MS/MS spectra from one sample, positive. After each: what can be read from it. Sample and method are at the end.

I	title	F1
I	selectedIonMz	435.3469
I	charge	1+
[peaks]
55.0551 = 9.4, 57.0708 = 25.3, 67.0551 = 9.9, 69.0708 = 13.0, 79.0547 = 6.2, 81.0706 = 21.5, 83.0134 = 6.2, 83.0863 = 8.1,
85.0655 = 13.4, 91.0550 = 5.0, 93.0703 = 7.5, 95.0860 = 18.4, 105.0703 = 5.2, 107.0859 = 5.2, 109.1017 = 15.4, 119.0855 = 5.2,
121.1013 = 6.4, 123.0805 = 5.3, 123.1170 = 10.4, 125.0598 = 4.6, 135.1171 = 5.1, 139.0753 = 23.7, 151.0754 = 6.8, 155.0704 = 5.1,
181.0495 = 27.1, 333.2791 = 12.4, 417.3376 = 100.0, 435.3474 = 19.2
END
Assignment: The ion is C27H47O4+. CE 27.5.
Peaks:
  55.0551: C4H7+
  57.0708: C4H9+
  67.0551: C5H7+
  69.0708: C5H9+
  79.0547: C6H7+
  81.0706: C6H9+
  83.0134: C4H3O2+
  83.0863: C6H11+
  85.0655: C5H9O+
  91.0550: C7H7+
  93.0703: C7H9+
  95.0860: C7H11+
  105.0703: C8H9+
  107.0859: C8H11+
  109.1017: C8H13+
  119.0855: C9H11+
  121.1013: C9H13+
  123.0805: C8H11O+
  123.1170: C9H15+
  125.0598: C7H9O2+
  135.1171: C10H15+
  139.0753: C8H11O2+
  151.0754: C9H11O2+
  155.0704: C8H11O3+
  181.0495: C9H9O4+
  333.2791: C22H37O2+
  417.3376: C27H45O3+
  435.3474: C27H47O4+ precursor

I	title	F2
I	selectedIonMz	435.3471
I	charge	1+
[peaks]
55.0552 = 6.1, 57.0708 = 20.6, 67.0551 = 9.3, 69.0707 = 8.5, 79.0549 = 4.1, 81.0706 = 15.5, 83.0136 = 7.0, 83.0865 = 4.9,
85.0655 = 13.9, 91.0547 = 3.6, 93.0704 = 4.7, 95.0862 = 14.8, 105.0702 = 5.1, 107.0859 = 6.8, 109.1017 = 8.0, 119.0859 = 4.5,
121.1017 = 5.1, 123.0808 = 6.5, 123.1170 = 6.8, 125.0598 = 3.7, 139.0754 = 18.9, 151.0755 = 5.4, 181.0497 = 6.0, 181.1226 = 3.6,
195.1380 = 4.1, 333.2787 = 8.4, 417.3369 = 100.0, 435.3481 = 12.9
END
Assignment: The ion is C27H47O4+. CE 27.5.
Peaks:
  55.0552: C4H7+
  57.0708: C4H9+
  67.0551: C5H7+
  69.0707: C5H9+
  79.0549: C6H7+
  81.0706: C6H9+
  83.0136: C4H3O2+
  83.0865: C6H11+
  85.0655: C5H9O+
  93.0704: C7H9+
  95.0862: C7H11+
  105.0702: C8H9+
  107.0859: C8H11+
  109.1017: C8H13+
  119.0859: C9H11+
  121.1017: C9H13+
  123.0808: C8H11O+
  123.1170: C9H15+
  139.0754: C8H11O2+
  151.0755: C9H11O2+
  181.0497: C9H9O4+
  195.1380: C12H19O2+
  333.2787: C22H37O2+
  417.3369: C27H45O3+
  435.3481: C27H47O4+ precursor

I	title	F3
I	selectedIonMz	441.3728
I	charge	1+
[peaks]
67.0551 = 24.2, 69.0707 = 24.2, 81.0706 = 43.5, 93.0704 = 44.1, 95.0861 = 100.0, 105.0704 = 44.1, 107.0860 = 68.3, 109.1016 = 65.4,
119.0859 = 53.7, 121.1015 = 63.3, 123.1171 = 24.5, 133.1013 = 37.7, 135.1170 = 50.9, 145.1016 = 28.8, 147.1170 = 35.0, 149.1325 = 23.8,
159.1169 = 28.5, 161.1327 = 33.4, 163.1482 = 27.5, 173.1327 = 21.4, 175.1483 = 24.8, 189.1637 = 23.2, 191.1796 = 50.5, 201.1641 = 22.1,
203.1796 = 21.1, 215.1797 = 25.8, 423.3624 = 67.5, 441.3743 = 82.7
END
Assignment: C30H49O2+; most likely C30H48O2 as [M+H]+. No structure assigned. Class: Prenol lipids. CE 27.5.
Candidates, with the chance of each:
  Soyaspongenol C, CC1(C)C=CC2(C)CCC3(C)C(=CCC4C5(C)CCC(O)C(C)(CO)C5CCC43C)C2C1 as [M+H]+: 28%
  soyasapogenol B, CC1(C)CC(O)C2(C)CCC3(C)C(=CCC4C5(C)CCC(O)C(C)(CO)C5CCC43C)C2C1 as [M+H-H2O]+: 8%
  CC1C(=O)CCC2C1(C)CCC1C2(C)CCC2(C)C3CC(C)(CO)CCC3(CO)CCC12C as [M+H-H2O]+: 3%
  not listed: 61%
Peaks:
  67.0551: C5H7+
  69.0707: C5H9+
  81.0706: C6H9+
  93.0704: C7H9+
  95.0861: C7H11+
  105.0704: C8H9+
  107.0860: C8H11+
  109.1016: C8H13+
  119.0859: C9H11+
  121.1015: C9H13+
  123.1171: C9H15+
  133.1013: C10H13+
  135.1170: C10H15+
  145.1016: C11H13+
  147.1170: C11H15+
  149.1325: C11H17+
  159.1169: C12H15+
  161.1327: C12H17+
  163.1482: C12H19+
  173.1327: C13H17+
  175.1483: C13H19+
  189.1637: C14H21+
  191.1796: C14H23+
  201.1641: C15H21+
  203.1796: C15H23+
  215.1797: C16H23+
  423.3624: C30H47O+
  441.3743: C30H49O2+ precursor

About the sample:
Source given for the study: Syzygium hancei
MS platform: Q Exactive
Project: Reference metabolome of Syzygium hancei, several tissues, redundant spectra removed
